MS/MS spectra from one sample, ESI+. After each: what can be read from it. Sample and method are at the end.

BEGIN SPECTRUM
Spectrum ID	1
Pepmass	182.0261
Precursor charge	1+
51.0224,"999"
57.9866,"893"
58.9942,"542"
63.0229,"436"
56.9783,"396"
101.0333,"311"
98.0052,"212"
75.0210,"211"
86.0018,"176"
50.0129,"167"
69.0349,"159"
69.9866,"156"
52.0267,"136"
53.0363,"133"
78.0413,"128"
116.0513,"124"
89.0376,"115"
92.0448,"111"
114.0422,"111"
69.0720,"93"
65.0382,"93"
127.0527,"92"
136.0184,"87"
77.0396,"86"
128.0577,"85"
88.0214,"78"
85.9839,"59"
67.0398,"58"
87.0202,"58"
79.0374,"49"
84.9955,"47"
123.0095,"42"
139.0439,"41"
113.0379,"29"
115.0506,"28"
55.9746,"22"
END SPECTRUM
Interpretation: C8H8NO2S+; most likely C8H7NO2S as [M+H]+. No structure assigned. RT = 1.3 min.
Fragment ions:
  m/z 51.0224 C4H3+ (C4H5NO2S lost)
  m/z 56.9783 C2HS+ (C6H7NO2 lost)
  m/z 58.9942 C2H3S+ (C6H5NO2 lost)
  m/z 63.0229 C5H3+ (C3H5NO2S lost)
  m/z 65.0382 C5H5+ (C3H3NO2S lost)
  m/z 69.0349 C4H5O+ (C4H3NOS lost)
  m/z 77.0396 C6H5+ (C2H3NO2S lost)
  m/z 89.0376 C7H5+ (CH3NO2S lost)
  m/z 98.0052 C4H4NS+ (C4H4O2 lost)

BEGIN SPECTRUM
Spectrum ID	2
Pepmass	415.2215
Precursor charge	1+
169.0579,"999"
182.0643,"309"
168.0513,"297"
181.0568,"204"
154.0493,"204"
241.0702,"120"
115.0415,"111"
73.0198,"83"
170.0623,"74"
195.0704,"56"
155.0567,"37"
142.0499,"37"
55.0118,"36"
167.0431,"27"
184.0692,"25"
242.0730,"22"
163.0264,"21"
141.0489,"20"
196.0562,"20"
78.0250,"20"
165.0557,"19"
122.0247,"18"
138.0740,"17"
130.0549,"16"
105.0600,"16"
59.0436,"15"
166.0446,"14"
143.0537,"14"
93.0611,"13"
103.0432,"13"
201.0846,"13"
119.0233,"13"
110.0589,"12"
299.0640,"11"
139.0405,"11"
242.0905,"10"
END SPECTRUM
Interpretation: Unassigned. RT = 1.5 min

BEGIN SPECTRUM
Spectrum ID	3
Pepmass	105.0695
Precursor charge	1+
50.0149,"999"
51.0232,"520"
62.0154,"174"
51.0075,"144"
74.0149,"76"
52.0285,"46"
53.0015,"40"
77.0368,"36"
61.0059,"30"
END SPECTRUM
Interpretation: Composition C8H9+; not identified further. RT = 1.5 min.
Fragment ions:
  m/z 51.0232 C4H3+ (C4H6 lost)

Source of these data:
Sample origin: Antarctic bacteria
Mass spectrometer: Agilent QTOF
Study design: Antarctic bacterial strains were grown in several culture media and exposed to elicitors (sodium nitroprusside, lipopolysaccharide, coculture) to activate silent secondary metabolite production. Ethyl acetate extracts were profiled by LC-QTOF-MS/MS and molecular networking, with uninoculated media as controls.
Medium: IMA
Study: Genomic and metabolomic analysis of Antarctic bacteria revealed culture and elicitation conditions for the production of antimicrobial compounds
